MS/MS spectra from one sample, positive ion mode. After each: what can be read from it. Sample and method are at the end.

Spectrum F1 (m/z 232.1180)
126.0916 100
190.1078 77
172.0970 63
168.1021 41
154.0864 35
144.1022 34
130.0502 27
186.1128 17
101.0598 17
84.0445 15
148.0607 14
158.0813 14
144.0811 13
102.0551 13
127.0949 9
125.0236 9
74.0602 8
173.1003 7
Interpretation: Likely formula C10H17NO5 ([M+H]+, ion C10H18NO5+). Class: Carboxylic acids and derivatives. Confidence 0.96. Retention time: 2.0 min.
Peak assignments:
  74.0602: C3H8NO+
  84.0445: C4H6NO+
  101.0598: C5H9O2+
  102.0551: C4H8NO2+
  125.0236: C6H5O3+
  126.0916: C7H12NO+
  130.0502: C5H8NO3+
  144.1022: C7H14NO2+
  148.0607: C5H10NO4+
  154.0864: C8H12NO2+
  158.0813: C7H12NO3+
  168.1021: C9H14NO2+
  172.0970: C8H14NO3+
  186.1128: C9H16NO3+
  190.1078: C8H16NO4+

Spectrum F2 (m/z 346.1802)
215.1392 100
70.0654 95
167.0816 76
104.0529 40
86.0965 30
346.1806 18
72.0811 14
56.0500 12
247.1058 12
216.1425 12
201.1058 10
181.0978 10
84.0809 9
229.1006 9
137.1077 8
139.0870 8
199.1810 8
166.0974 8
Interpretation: Likely formula C15H27N3O4S ([M+H]+, ion C15H28N3O4S+). Confidence 0.95. Retention time: 2.0 min.
Possible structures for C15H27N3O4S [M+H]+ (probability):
  Met-Pro-Val, CSCCC(N)C(=O)N1CCCC1C(=O)NC(C(=O)O)C(C)C (0.44)
  not listed (0.56)
Peak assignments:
  56.0500: C3H6N+
  70.0654: C4H8N+
  72.0811: C4H10N+
  84.0809: C5H10N+
  86.0965: C5H12N+
  104.0529: C4H10NS+
  137.1077: C8H13N2+
  139.0870: C7H11N2O+
  166.0974: C8H12N3O+
  167.0816: C8H11N2O2+
  181.0978: C9H13N2O2+
  199.1810: C11H23N2O+
  201.1058: C9H17N2OS+
  215.1392: C10H19N2O3+
  229.1006: C10H17N2O2S+
  346.1806: C15H28N3O4S+ precursor

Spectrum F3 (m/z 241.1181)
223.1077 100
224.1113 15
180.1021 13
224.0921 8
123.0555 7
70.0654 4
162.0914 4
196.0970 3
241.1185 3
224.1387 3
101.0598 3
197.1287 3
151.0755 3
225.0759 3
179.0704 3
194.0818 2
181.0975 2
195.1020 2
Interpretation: Ion formula C11H17N2O4+; adduct and structure open. Confidence 0.99. Retention time: 2.0 min.
Peak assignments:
  123.0555: C6H7N2O+
  180.1021: C10H14NO2+
  223.1077: C11H15N2O3+
  224.0921: C11H14NO4+
  241.1185: C11H17N2O4+ precursor

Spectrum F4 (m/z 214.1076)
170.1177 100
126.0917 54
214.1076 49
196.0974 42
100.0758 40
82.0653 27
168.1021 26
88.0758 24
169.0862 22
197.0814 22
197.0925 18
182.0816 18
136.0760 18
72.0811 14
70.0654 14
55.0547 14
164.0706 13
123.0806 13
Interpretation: Ion formula C10H16NO4+; adduct and structure open. Confidence 1.00. Retention time: 2.0 min.
Peak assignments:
  55.0547: C4H7+
  70.0654: C4H8N+
  72.0811: C4H10N+
  82.0653: C5H8N+
  88.0758: C4H10NO+
  100.0758: C5H10NO+
  123.0806: C8H11O+
  126.0917: C7H12NO+
  136.0760: C8H10NO+
  164.0706: C9H10NO2+
  168.1021: C9H14NO2+
  169.0862: C9H13O3+
  170.1177: C9H16NO2+
  182.0816: C9H12NO3+
  196.0974: C10H14NO3+
  197.0814: C10H13O4+
  214.1076: C10H16NO4+ precursor

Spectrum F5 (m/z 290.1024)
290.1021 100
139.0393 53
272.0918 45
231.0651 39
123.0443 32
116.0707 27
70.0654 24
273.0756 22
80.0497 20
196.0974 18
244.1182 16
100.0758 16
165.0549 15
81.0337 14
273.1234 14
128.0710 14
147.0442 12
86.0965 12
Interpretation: Likely formula C15H15NO5 ([M+H]+, ion C15H16NO5+). Confidence 0.73. Retention time: 2.0 min.
Possible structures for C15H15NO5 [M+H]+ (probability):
  NC1Cc2c(O)cc(O)cc2OC1c1ccc(O)c(O)c1 (0.33)
  Oc1cc(O)c2c(c1)NC(c1ccc(O)c(O)c1)C(O)C2 (0.11)
  Nc1cc(O)c2c(c1)OC(c1ccc(O)c(O)c1)C(O)C2 (0.05)
  not listed (0.51)
Peak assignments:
  70.0654: C4H8N+
  80.0497: C5H6N+
  81.0337: C5H5O+
  100.0758: C5H10NO+
  116.0707: C5H10NO2+
  123.0443: C7H7O2+
  128.0710: C6H10NO2+
  139.0393: C7H7O3+
  147.0442: C9H7O2+
  165.0549: C9H9O3+
  231.0651: C13H11O4+
  272.0918: C15H14NO4+
  273.0756: C15H13O5+
  290.1021: C15H16NO5+ precursor

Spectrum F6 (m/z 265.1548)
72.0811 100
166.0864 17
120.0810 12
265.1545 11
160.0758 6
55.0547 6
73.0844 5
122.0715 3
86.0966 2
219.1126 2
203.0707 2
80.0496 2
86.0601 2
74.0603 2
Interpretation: Neutral formula C14H20N2O3 ([M+H]+); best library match Valylphenylalanine, SMILES CC(C)C(N)C(=O)NC(Cc1ccccc1)C(=O)O. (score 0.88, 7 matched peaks). Retention time: 2.0 min.
Peak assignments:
  55.0547: C4H7+
  72.0811: C4H10N+ valine immonium
  86.0966: C5H12N+
  120.0810: C8H10N+ phenylalanine immonium
  166.0864: C9H12NO2+ (piece *NC(Cc1ccccc1)C(=O)O)
  265.1545: C14H21N2O3+ precursor

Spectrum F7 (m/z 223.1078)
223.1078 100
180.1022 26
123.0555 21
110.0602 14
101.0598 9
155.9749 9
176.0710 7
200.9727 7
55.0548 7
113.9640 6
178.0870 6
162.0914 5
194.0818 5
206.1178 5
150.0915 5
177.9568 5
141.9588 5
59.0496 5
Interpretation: Ion formula C11H15N2O3+; adduct and structure open. Confidence 0.99. Retention time: 2.1 min.
Peak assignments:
  55.0548: C4H7+
  59.0496: C3H7O+
  101.0598: C5H9O2+
  110.0602: C6H8NO+
  123.0555: C6H7N2O+
  150.0915: C9H12NO+
  162.0914: C10H12NO+
  176.0710: C10H10NO2+
  178.0870: C10H12NO2+
  180.1022: C10H14NO2+
  194.0818: C10H12NO3+
  223.1078: C11H15N2O3+ precursor

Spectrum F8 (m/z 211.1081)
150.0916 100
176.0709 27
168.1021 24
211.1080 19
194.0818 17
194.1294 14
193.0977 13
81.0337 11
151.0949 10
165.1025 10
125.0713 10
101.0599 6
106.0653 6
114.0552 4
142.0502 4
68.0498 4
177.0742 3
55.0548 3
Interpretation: Likely formula C10H14N2O3 ([M+H]+, ion C10H15N2O3+). Confidence 0.99. Retention time: 2.1 min.
Possible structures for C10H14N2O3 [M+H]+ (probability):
  NC(=O)c1ccn(CCCCC(=O)O)c1 (in silico) (0.10)
  not listed (0.90)
Peak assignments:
  81.0337: C5H5O+
  101.0599: C5H9O2+
  106.0653: C7H8N+
  114.0552: C5H8NO2+
  125.0713: C6H9N2O+
  142.0502: C6H8NO3+
  150.0916: C9H12NO+
  165.1025: C9H13N2O+
  168.1021: C9H14NO2+
  176.0709: C10H10NO2+
  193.0977: C10H13N2O2+
  194.0818: C10H12NO3+
  211.1080: C10H15N2O3+ precursor

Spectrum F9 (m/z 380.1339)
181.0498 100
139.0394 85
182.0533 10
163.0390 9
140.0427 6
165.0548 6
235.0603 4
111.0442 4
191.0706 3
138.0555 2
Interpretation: Likely formula C18H18O8 ([M+NH4]+, ion C18H22NO8+). Confidence 0.99. Retention time: 2.1 min.
Peak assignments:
  139.0394: C7H7O3+
  163.0390: C9H7O3+
  165.0548: C9H9O3+
  181.0498: C9H9O4+
  235.0603: C12H11O5+

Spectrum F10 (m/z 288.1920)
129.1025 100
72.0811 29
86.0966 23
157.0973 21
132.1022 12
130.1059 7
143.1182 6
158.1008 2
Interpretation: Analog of ValylIsoleucine (CCC(C)C(NC(=O)C(N)C(C)C)C(=O)O); mass difference +57.0215, +C2H3NO. Formula C13H25N3O4, [M+H]+. The scaffold is a hypothesis. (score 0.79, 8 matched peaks). Retention time: 2.1 min.
Peak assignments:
  72.0811: C4H10N+
  86.0966: C5H12N+
  129.1025: C6H13N2O+
  132.1022: C6H14NO2+
  143.1182: C7H15N2O+

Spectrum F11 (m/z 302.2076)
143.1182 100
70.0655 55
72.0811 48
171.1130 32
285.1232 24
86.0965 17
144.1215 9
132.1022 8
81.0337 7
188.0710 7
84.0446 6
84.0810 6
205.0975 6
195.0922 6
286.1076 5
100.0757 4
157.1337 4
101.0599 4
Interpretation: Likely formula C14H27N3O4 ([M+H]+, ion C14H28N3O4+). Confidence 0.95. Retention time: 2.1 min.
Possible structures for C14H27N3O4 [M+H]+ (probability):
  Ala-Val-Ile, CCC(C)C(NC(=O)C(NC(=O)C(C)N)C(C)C)C(=O)O (0.17)
  Ala-Val-Leu, CC(C)CC(NC(=O)C(NC(=O)C(C)N)C(C)C)C(=O)O (0.12)
  not listed (0.71)
Peak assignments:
  70.0655: C4H8N+
  72.0811: C4H10N+
  81.0337: C5H5O+
  84.0446: C4H6NO+
  84.0810: C5H10N+
  86.0965: C5H12N+
  100.0757: C5H10NO+
  132.1022: C6H14NO2+
  143.1182: C7H15N2O+
  171.1130: C8H15N2O2+

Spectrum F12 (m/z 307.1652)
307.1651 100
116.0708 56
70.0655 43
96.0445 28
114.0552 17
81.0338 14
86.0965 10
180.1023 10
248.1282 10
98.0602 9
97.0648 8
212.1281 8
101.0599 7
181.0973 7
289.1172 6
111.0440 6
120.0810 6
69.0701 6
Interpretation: Ion formula C16H23N2O4+; adduct and structure open. Class: Carboxylic acids and derivatives. Confidence 0.97. Retention time: 2.1 min.
Peak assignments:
  69.0701: C5H9+
  70.0655: C4H8N+
  81.0338: C5H5O+
  86.0965: C5H12N+
  96.0445: C5H6NO+
  97.0648: C6H9O+
  98.0602: C5H8NO+
  101.0599: C5H9O2+
  111.0440: C6H7O2+
  114.0552: C5H8NO2+
  116.0708: C5H10NO2+
  120.0810: C8H10N+
  180.1023: C10H14NO2+
  181.0973: C9H13N2O2+
  212.1281: C11H18NO3+
  248.1282: C14H18NO3+
  307.1651: C16H23N2O4+ precursor

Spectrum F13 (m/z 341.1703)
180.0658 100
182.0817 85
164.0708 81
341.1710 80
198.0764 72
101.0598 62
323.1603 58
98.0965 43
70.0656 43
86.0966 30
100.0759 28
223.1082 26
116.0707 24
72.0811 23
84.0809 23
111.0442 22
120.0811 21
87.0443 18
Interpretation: Tentative composition C16H25N2O6+. Confidence 0.87. Retention time: 2.1 min.
Peak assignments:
  70.0656: C4H8N+
  72.0811: C4H10N+
  84.0809: C5H10N+
  86.0966: C5H12N+
  87.0443: C4H7O2+
  98.0965: C6H12N+
  100.0759: C5H10NO+
  101.0598: C5H9O2+
  111.0442: C6H7O2+
  116.0707: C5H10NO2+
  120.0811: C8H10N+
  164.0708: C9H10NO2+
  180.0658: C9H10NO3+
  182.0817: C9H12NO3+
  198.0764: C9H12NO4+
  223.1082: C11H15N2O3+
  323.1603: C16H23N2O5+
  341.1710: C16H25N2O6+ precursor

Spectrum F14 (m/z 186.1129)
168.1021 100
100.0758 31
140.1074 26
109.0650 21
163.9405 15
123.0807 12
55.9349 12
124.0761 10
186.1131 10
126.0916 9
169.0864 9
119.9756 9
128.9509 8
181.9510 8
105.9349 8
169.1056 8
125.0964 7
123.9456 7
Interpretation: Likely formula C9H15NO3 ([M+H]+, ion C9H16NO3+). Confidence 0.76. Retention time: 2.2 min.
Peak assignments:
  100.0758: C5H10NO+
  109.0650: C7H9O+
  123.0807: C8H11O+
  124.0761: C7H10NO+
  125.0964: C8H13O+
  126.0916: C7H12NO+
  140.1074: C8H14NO+
  168.1021: C9H14NO2+
  169.0864: C9H13O3+
  186.1131: C9H16NO3+ precursor

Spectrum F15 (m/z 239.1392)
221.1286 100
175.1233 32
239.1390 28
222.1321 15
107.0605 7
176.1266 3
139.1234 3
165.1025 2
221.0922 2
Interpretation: Likely formula C12H18N2O3 ([M+H]+, ion C12H19N2O3+). Class: Carboxylic acids and derivatives. Confidence 0.98. Retention time: 2.2 min.
Peak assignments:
  107.0605: C6H7N2+
  175.1233: C11H15N2+
  221.1286: C12H17N2O2+
  239.1390: C12H19N2O3+ precursor

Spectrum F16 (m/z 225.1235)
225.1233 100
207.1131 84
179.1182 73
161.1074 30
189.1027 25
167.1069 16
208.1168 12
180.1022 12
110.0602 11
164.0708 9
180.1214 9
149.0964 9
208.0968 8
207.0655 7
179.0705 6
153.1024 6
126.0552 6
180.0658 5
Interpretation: Likely formula C11H16N2O3 ([M+H]+, ion C11H17N2O3+). Confidence 0.94. Retention time: 2.2 min.
Peak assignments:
  110.0602: C6H8NO+
  126.0552: C6H8NO2+
  149.0964: C10H13O+
  153.1024: C8H13N2O+
  161.1074: C10H13N2+
  164.0708: C9H10NO2+
  167.1069: C10H15O2+
  179.0705: C10H11O3+
  179.1182: C10H15N2O+
  180.0658: C9H10NO3+
  180.1022: C10H14NO2+
  189.1027: C11H13N2O+
  207.1131: C11H15N2O2+
  208.0968: C11H14NO3+
  225.1233: C11H17N2O3+ precursor

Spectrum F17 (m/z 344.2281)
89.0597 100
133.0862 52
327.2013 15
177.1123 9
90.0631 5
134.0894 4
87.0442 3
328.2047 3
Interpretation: Best structure, with high confidence: heptaethylene glycol, OCCOCCOCCOCCOCCOCCOCCO (C14H30O8, [M+NH4]+). Class: Organooxygen compounds. Confidence 0.96. Retention time: 2.2 min.
Possible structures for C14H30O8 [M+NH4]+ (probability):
  heptaethylene glycol, OCCOCCOCCOCCOCCOCCOCCO (0.96)
  not listed (0.04)
Peak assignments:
  89.0597: C4H9O2+ (piece *CCOCCO)
  133.0862: C6H13O3+ (piece *CCOCCOCCO)
  177.1123: C8H17O4+ (piece *CCOCCOCCOCCO)
  327.2013: C14H31O8+

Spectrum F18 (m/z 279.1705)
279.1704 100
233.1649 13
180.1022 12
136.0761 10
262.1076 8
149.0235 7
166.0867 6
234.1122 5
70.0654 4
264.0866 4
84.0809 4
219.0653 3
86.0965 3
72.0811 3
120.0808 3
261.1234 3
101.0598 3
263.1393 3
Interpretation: Ion formula C15H23N2O3+; adduct and structure open. Confidence 0.98. Retention time: 2.2 min.
Peak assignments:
  70.0654: C4H8N+
  72.0811: C4H10N+
  84.0809: C5H10N+
  86.0965: C5H12N+
  101.0598: C5H9O2+
  120.0808: C8H10N+
  136.0761: C8H10NO+
  149.0235: C8H5O3+
  166.0867: C9H12NO2+
  180.1022: C10H14NO2+
  233.1649: C14H21N2O+
  234.1122: C13H16NO3+
  263.1393: C14H19N2O3+
  279.1704: C15H23N2O3+ precursor

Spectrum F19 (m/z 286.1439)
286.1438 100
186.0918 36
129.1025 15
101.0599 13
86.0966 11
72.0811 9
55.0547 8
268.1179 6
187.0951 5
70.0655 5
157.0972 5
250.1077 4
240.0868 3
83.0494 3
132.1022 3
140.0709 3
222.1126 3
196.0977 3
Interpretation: Ion formula C17H20NO3+; adduct and structure open. Confidence 0.99. Retention time: 2.2 min.
Peak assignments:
  55.0547: C4H7+
  70.0655: C4H8N+
  72.0811: C4H10N+
  83.0494: C5H7O+
  86.0966: C5H12N+
  101.0599: C5H9O2+
  132.1022: C6H14NO2+
  140.0709: C7H10NO2+
  186.0918: C12H12NO+
  196.0977: C10H14NO3+
  222.1126: C12H16NO3+
  286.1438: C17H20NO3+ precursor

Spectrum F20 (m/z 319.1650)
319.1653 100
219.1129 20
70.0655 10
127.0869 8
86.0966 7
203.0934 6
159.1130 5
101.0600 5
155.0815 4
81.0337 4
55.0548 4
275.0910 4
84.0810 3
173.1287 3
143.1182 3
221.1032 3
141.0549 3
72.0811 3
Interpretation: Tentative composition C17H23N2O4+. Confidence 0.77. Retention time: 2.2 min.
Peak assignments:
  55.0548: C4H7+
  70.0655: C4H8N+
  72.0811: C4H10N+
  81.0337: C5H5O+
  84.0810: C5H10N+
  86.0966: C5H12N+
  101.0600: C5H9O2+
  127.0869: C6H11N2O+
  141.0549: C7H9O3+
  143.1182: C7H15N2O+
  155.0815: C7H11N2O2+
  159.1130: C7H15N2O2+
  173.1287: C8H17N2O2+
  219.1129: C12H15N2O2+
  319.1653: C17H23N2O4+ precursor

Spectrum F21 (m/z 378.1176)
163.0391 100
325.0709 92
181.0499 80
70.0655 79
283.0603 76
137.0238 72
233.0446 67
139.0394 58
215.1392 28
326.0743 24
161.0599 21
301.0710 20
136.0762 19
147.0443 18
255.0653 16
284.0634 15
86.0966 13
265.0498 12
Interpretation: Ion formula C18H20NO8+; adduct and structure open. Confidence 0.99. Retention time: 2.2 min.
Peak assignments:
  137.0238: C7H5O3+
  139.0394: C7H7O3+
  147.0443: C9H7O2+
  161.0599: C10H9O2+
  163.0391: C9H7O3+
  181.0499: C9H9O4+
  233.0446: C12H9O5+
  255.0653: C15H11O4+
  265.0498: C16H9O4+
  283.0603: C16H11O5+
  301.0710: C16H13O6+
  325.0709: C18H13O6+

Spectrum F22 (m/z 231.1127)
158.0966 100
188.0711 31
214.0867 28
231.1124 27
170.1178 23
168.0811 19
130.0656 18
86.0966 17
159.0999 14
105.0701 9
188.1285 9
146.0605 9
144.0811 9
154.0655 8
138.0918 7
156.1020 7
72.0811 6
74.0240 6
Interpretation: [M+H]+ of C13H14N2O2. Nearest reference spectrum Tetrahydroharman-3-carboxylic acid, CC1NC(C(=O)O)Cc2c1[nH]c1ccccc21; the fit is partial, so an isomer is as likely. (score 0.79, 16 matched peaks). Retention time: 2.3 min.
Peak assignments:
  74.0240: C2H4NO2+
  130.0656: C9H8N+
  144.0811: C10H10N+
  146.0605: C9H8NO+
  154.0655: C11H8N+
  158.0966: C11H12N+
  168.0811: C12H10N+
  188.0711: C11H10NO2+
  214.0867: C13H12NO2+
  231.1124: C13H15N2O2+ precursor

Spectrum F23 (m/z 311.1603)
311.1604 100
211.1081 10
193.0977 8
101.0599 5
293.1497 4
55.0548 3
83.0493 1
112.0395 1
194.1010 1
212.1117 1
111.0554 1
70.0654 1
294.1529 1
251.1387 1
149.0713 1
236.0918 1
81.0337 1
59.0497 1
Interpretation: Tentative composition C15H23N2O5+. Confidence 0.68. Retention time: 2.3 min.
Possible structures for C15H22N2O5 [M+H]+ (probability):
  5-[[3-(4-carboxybutoxy)-2-pyridinyl]amino]pentanoic acid, O=C(O)CCCCNc1ncccc1OCCCCC(=O)O (0.31)
  O=C(O)CCCCN(CCCCC(=O)O)c1ncccc1O (in silico) (0.03)
  not listed (0.66)
Peak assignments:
  55.0548: C4H7+
  59.0497: C3H7O+
  70.0654: C4H8N+
  81.0337: C5H5O+
  83.0493: C5H7O+
  101.0599: C5H9O2+
  111.0554: C5H7N2O+
  112.0395: C5H6NO2+
  149.0713: C8H9N2O+
  193.0977: C10H13N2O2+
  211.1081: C10H15N2O3+
  236.0918: C12H14NO4+
  251.1387: C13H19N2O3+
  293.1497: C15H21N2O4+
  311.1604: C15H23N2O5+ precursor

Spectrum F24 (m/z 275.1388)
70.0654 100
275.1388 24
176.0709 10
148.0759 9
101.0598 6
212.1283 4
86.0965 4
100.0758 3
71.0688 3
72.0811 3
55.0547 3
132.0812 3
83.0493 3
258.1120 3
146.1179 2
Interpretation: Likely formula C15H18N2O3 ([M+H]+, ion C15H19N2O3+). Confidence 0.84. Retention time: 2.3 min.
Possible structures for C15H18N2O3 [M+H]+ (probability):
  O=C(O)C1Cc2ccccc2CN1C(=O)C1CCCN1 (0.18)
  O=C(O)C1Cc2ccccc2C(C(=O)C2CCCN2)N1 (in silico) (0.07)
  not listed (0.75)
Peak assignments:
  70.0654: C4H8N+
  86.0965: C5H12N+
  101.0598: C5H9O2+
  148.0759: C9H10NO+
  176.0709: C10H10NO2+
  275.1388: C15H19N2O3+ precursor

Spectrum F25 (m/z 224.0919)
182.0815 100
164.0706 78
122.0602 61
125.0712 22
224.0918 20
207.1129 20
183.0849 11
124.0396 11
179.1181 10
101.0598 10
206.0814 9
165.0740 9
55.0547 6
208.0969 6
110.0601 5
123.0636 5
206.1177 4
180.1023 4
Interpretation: Likely formula C11H13NO4 ([M+H]+, ion C11H14NO4+). Confidence 0.95. Retention time: 2.3 min.
Peak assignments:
  55.0547: C4H7+
  101.0598: C5H9O2+
  110.0601: C6H8NO+
  122.0602: C7H8NO+
  124.0396: C6H6NO2+
  164.0706: C9H10NO2+
  180.1023: C10H14NO2+
  182.0815: C9H12NO3+
  206.0814: C11H12NO3+
  224.0918: C11H14NO4+ precursor

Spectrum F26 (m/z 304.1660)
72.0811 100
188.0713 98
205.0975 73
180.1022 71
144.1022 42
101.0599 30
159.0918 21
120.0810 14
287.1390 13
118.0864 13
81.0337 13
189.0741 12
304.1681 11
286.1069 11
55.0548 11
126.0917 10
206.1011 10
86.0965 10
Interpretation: Level 3: C16H21N3O3 | [M+H]+ | Val-trp or isomer | c12ccccc1c(CC(NC(=O)C(N)C(C)C)C(=O)O)c[nH]2. Class: Carboxylic acids and derivatives. Retention time: 2.3 min.
Peak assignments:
  55.0548: C4H7+
  72.0811: C4H10N+
  86.0965: C5H12N+
  120.0810: C8H10N+
  144.1022: C7H14NO2+
  159.0918: C10H11N2+
  180.1022: C10H14NO2+
  188.0713: C11H10NO2+
  205.0975: C11H13N2O2+
  287.1390: C16H19N2O3+
  304.1681: C16H22N3O3+ precursor

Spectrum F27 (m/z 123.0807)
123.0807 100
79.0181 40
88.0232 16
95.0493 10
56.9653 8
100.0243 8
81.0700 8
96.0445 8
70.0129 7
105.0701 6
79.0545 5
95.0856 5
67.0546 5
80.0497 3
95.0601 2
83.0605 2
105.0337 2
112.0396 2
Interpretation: Ion formula C8H11O+; adduct and structure open. Possibly formed in the source. Confidence 1.00. Retention time: 2.5 min.
Peak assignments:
  67.0546: C5H7+
  79.0181: C5H3O+
  79.0545: C6H7+
  81.0700: C6H9+
  95.0493: C6H7O+
  95.0856: C7H11+
  105.0701: C8H9+
  123.0807: C8H11O+ precursor

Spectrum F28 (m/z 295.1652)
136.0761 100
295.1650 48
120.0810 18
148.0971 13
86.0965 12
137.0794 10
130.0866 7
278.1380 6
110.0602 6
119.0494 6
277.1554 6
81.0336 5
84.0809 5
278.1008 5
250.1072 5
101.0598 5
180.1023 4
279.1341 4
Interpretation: Tentative: H-Tyr-Leu-OH (C15H22N2O4, [M+H]+), CC(C)CC(NC(=O)C(N)Cc1ccc(O)cc1)C(=O)O, or a close isomer. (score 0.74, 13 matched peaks). Retention time: 2.5 min.
Peak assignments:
  84.0809: C5H10N+
  86.0965: C5H12N+
  119.0494: C8H7O+
  120.0810: C8H10N+
  130.0866: C6H12NO2+
  136.0761: C8H10NO+
  295.1650: C15H23N2O4+ precursor

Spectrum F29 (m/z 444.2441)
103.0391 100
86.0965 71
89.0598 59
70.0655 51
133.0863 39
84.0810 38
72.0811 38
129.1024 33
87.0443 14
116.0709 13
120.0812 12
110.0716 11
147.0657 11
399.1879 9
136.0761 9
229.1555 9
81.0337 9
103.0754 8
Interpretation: Ion formula C18H38NO11+; adduct and structure open. Class: Carboxylic acids and derivatives. Confidence 0.94. Retention time: 2.5 min.
Peak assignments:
  81.0337: C5H5O+
  87.0443: C4H7O2+
  89.0598: C4H9O2+
  103.0391: C4H7O3+
  103.0754: C5H11O2+
  133.0863: C6H13O3+
  147.0657: C6H11O4+
  399.1879: C16H31O11+

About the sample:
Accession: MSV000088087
